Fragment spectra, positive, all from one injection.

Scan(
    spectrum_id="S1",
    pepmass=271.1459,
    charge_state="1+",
    peaks=[(159.069,49),(185.072,23,"C11H9N2O+"),(199.051,96,"C11H7N2O2+"),(214.075,999),(215.080,204),(216.083,23),(271.145,290,"C16H19N2O2+ (precursor)")]
)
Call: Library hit: Quinolactacin A; C16H18N2O2; [M+H]+; CCC(C)C1NC(=O)c2c1n(C)c1ccccc1c2=O. Belongs to Quinolines and derivatives. Retention 3.1 min.

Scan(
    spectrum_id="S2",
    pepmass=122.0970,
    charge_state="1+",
    peaks=[(77.038,37,"C6H5+"),(79.055,161,"C6H7+"),(80.050,20,"C5H6N+"),(81.071,38,"C6H9+"),(82.067,22,"C5H8N+"),(83.061,36),(92.052,23),(93.072,22,"C7H9+"),(95.051,28),(105.046,82),(106.066,247,"C7H8N+"),(107.073,317),(108.073,36),(120.081,112),(122.097,999,"C8H12N+ (precursor)")]
)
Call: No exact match. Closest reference: 3,5-Dimethylpyridine, Cc1cncc(C)c1 ([M+H]+ 108.0808), shifted by +14.0157 (+CH2). Likely C8H11N, observed as [M+H]+. Probably one more CH2 (methylated form or homolog); the site is not known. The formula is firmer than the structure. Retention 7.2 min.

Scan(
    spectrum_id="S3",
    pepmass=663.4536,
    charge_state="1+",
    peaks=[(383.142,88,"C22H24O4P+"),(439.204,328,"C26H32O4P+"),(440.208,101),(441.214,23),(495.268,999,"C30H40O4P+"),(496.270,292),(497.272,56),(551.329,624,"C34H48O4P+"),(552.333,219),(553.337,46),(607.392,378,"C38H56O4P+"),(608.394,150),(609.398,32),(663.458,142,"C42H64O4P+ (precursor)")]
)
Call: Putatively Tris(2,4-di-tert-butylphenyl)phosphate (C42H63O4P, [M+H]+): CC(C)(C)c1ccc(OP(=O)(Oc2ccc(C(C)(C)C)cc2C(C)(C)C)Oc2ccc(C(C)(C)C)cc2C(C)(C)C)c(C(C)(C)C)c1. Belongs to Organic phosphoric acids and derivatives. Retention 8.6 min.

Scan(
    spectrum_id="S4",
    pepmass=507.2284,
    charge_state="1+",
    peaks=[(105.034,382,"C7H5O+ benzoyl"),(106.038,29),(117.071,159,"C9H9+"),(122.061,61,"C7H8NO+"),(134.097,38,"C9H12N+"),(224.108,139,"C15H14NO+"),(225.112,23),(238.124,999,"C16H16NO+"),(239.127,184),(256.135,94,"C16H18NO2+"),(377.322,47)]
)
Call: Asperphenamate, C32H30N2O4, [M+H]+, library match (level 2). SMILES O=C(NC(COC(=O)C(Cc1ccccc1)NC(=O)c1ccccc1)Cc1ccccc1)c1ccccc1. Class: Carboxylic acids and derivatives. Retention 5.0 min.

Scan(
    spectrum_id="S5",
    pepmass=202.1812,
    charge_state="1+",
    peaks=[(62.061,53),(67.056,31),(71.051,32),(79.055,36),(81.071,47,"C6H9+"),(84.084,96),(85.029,26),(85.066,182,"C5H9O+"),(97.102,32),(102.092,999,"C5H12NO+"),(103.094,92),(123.118,59,"C9H15+"),(124.041,27),(126.056,27),(128.107,40,"C7H14NO+"),(146.116,27),(154.097,41),(202.181,356,"C11H24NO2+ (precursor)")]
)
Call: C11H23NO2, seen as [M+H]+. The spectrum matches 4-Hydroxy-1-(2-hydroxyethyl)-2,2,6,6-tetramethylpiperidine, CC1(C)CC(O)CC(C)(C)N1CCO (MSI level 2). Retention 0.2 min.

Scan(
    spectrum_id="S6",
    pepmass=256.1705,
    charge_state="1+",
    peaks=[(79.056,101),(109.066,63,"C7H9O+"),(109.101,77,"C8H13+"),(119.093,73),(123.080,176,"C8H11O+"),(132.043,69),(137.097,102,"C9H13O+"),(152.063,177),(160.090,86),(165.069,281),(166.075,86),(167.086,999,"C13H11+"),(168.096,65),(180.082,73),(181.064,65),(208.077,261),(209.079,118),(254.084,390)]
)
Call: Ion formula C17H22NO+; adduct and structure open. Class: Benzene and substituted derivatives. Confidence 0.95. Retention 3.4 min.

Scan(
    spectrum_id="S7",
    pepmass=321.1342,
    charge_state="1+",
    peaks=[(159.045,415,"C10H7O2+"),(160.047,33),(163.004,61),(177.056,233,"C10H9O3+"),(178.062,38),(179.071,32,"C10H11O3+"),(195.030,321),(195.067,62,"C10H11O4+"),(196.033,36),(203.070,30),(207.067,999,"C11H11O4+"),(208.069,130),(209.075,51),(215.072,45),(229.053,39),(247.060,92),(259.094,30),(303.088,252)]
)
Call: C17H20O6, [M+H]+: mycophenolic acid or an isomer (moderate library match). Cc1c2c(c(O)c(CC=C(C)CCC(=O)O)c1OC)C(=O)OC2. Belongs to Organoheterocyclic compounds > Isocoumarans. Retention 3.4 min.

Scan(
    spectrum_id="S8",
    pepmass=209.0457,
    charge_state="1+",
    peaks=[(95.014,84,"C5H3O2+"),(108.022,186),(121.030,91,"C7H5O2+"),(123.009,154),(125.060,55,"C7H9O2+"),(135.009,204),(136.016,876),(137.022,91),(138.032,608),(139.037,50),(149.025,113,"C8H5O3+"),(150.032,117),(151.040,202,"C8H7O3+"),(166.027,597),(167.030,61),(179.034,260,"C9H7O4+"),(181.050,307,"C9H9O4+"),(209.046,999,"C10H9O5+ (precursor)")]
)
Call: Ion formula C10H9O5+; adduct and structure open. Confidence 1.00. Retention 3.7 min.

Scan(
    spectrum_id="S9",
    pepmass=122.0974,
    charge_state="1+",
    peaks=[(77.038,29,"C6H5+"),(79.055,123,"C6H7+"),(80.060,56),(81.070,48,"C6H9+"),(94.066,51,"C6H8N+"),(95.050,105),(105.047,101),(106.067,116),(107.073,349),(108.077,34),(120.081,153),(122.098,999,"C8H12N+ (precursor)")]
)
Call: Likely formula C8H11N ([M+H]+, ion C8H12N+). Class: Pyridines and derivatives. Confidence 1.00. Retention 8.6 min.
Ranked candidates for C8H11N [M+H]+: 2,4,6-Trimethylpyridine, Cc1cc(C)nc(C)c1 38%; 2,3,6-trimethylpyridine, Cc1ccc(C)c(C)n1 4%; not listed 58%

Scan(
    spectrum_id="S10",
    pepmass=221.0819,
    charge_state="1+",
    peaks=[(149.061,35,"C9H9O2+"),(150.067,33),(161.060,24,"C10H9O2+"),(177.056,299,"C10H9O3+"),(178.063,343),(179.067,31),(188.048,56),(205.050,65,"C11H9O4+"),(206.058,999),(207.062,106),(221.082,825,"C12H13O4+ (precursor)")]
)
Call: Tentative: Eugenitin (C12H12O4, [M+H]+), COc1cc2oc(C)cc(=O)c2c(O)c1C, or a close isomer. Belongs to Organoheterocyclic compounds > Benzopyrans. Retention 4.4 min.

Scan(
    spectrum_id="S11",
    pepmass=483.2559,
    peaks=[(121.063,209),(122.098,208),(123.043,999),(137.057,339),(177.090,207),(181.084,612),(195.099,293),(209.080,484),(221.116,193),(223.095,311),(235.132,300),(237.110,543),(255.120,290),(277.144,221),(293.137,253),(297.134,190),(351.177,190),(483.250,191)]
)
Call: Unknown. Retention 8.7 min.

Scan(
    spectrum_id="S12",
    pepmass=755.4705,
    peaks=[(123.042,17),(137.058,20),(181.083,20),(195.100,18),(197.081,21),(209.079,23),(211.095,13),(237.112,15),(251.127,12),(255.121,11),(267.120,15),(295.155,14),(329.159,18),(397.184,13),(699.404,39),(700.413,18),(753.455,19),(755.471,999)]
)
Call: Unknown. Retention 7.1 min.

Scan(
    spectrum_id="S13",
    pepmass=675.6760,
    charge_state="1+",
    peaks=[(83.087,56,"C6H11+"),(97.103,61),(109.102,58,"C8H13+"),(111.118,55,"C8H15+"),(121.103,44,"C9H13+"),(123.043,49),(125.133,47,"C9H17+"),(128.108,49,"C7H14NO+"),(135.118,52,"C10H15+"),(142.123,47,"C8H16NO+"),(149.132,59,"C11H17+"),(303.307,164,"C22H39+"),(321.317,224,"C22H41O+"),(322.322,63),(329.159,52),(338.343,999,"C22H44NO+"),(339.347,289),(673.503,57)]
)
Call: Ion formula C44H87N2O2+; adduct and structure open. Class: Fatty Acyls. Confidence 0.99. Retention 6.8 min.

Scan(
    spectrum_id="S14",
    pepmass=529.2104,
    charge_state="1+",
    peaks=[(105.035,64,"C7H5O+"),(116.071,39),(117.070,63,"C9H9+"),(122.061,26,"C7H8NO+"),(123.043,26),(209.081,25),(237.112,20),(238.124,361,"C16H16NO+"),(239.126,62),(260.106,139,"C16H15NNaO+"),(261.107,28),(292.095,999,"C16H15NNaO3+"),(293.099,226),(294.100,23),(529.211,250,"C32H30N2NaO4+ (precursor)")]
)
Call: C32H30N2O4, [M+Na]+: Asperphenamate or an isomer (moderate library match). O=C(NC(COC(=O)C(Cc1ccccc1)NC(=O)c1ccccc1)Cc1ccccc1)c1ccccc1. Compound class: Organic acids and derivatives / Carboxylic acids and derivatives. Retention 5.0 min.

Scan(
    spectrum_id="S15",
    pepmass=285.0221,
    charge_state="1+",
    peaks=[(65.039,65,"C5H5+"),(92.051,686,"C6H6N+"),(108.045,999,"C6H6NO+"),(109.050,124),(110.061,52,"C6H8NO+"),(121.104,53),(123.081,80),(127.039,81),(130.017,156,"C4H5ClN3+"),(133.030,69),(137.061,63),(156.013,960,"C6H6NO2S+"),(157.017,81),(179.037,93),(179.109,48),(192.045,49),(207.066,96),(283.155,47)]
)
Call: Tentative: Sulfachloropyridazine (C10H9ClN4O2S, [M+H]+), Nc1ccc(S(=O)(=O)Nc2ccc(Cl)nn2)cc1, or a close isomer. Compound class: Benzenoids > Benzene and substituted derivatives. Retention 2.8 min.

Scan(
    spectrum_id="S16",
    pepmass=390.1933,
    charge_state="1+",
    peaks=[(108.056,27,"C5H6N3+"),(130.067,47,"C9H8N+"),(149.025,51),(162.030,51,"C7H4N3O2+"),(163.062,21,"C7H7N4O+"),(165.077,37,"C7H9N4O+"),(183.108,21),(191.059,22),(192.064,146),(193.073,999,"C8H9N4O2+"),(194.075,107),(198.129,135,"C14H16N+"),(207.067,35),(322.131,446,"C17H16N5O2+"),(323.134,74),(334.134,21,"C18H16N5O2+"),(390.194,167,"C22H24N5O2+ (precursor)")]
)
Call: Putatively Roquefortine C (C22H23N5O2, [M+H]+): C=CC(C)(C)C12CC3C(=O)NC(=Cc4c[nH]cn4)C(=O)N3C1Nc1ccccc12. (Indoles and derivatives). Retention 3.5 min.

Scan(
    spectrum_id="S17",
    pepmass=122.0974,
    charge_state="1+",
    peaks=[(77.040,72,"C6H5+"),(78.047,17),(79.056,164,"C6H7+"),(80.058,16),(81.070,30,"C6H9+"),(82.067,10),(92.052,12),(94.066,20,"C6H8N+"),(95.050,36),(104.051,11),(105.046,83),(106.066,273,"C7H8N+"),(107.073,245),(108.076,30),(120.081,97),(122.097,999,"C8H12N+ (precursor)")]
)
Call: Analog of 3,5-Dimethylpyridine (Cc1cncc(C)c1); mass difference +14.0157, +CH2. Likely C8H11N, observed as [M+H]+. Probably one more CH2 (methylated form or homolog); the site is not known. Treat the relationship as a lead only. Retention 9.1 min.

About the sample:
Organism or sample type: Penicillium brevicompactum
MS platform: impact HD
Preparation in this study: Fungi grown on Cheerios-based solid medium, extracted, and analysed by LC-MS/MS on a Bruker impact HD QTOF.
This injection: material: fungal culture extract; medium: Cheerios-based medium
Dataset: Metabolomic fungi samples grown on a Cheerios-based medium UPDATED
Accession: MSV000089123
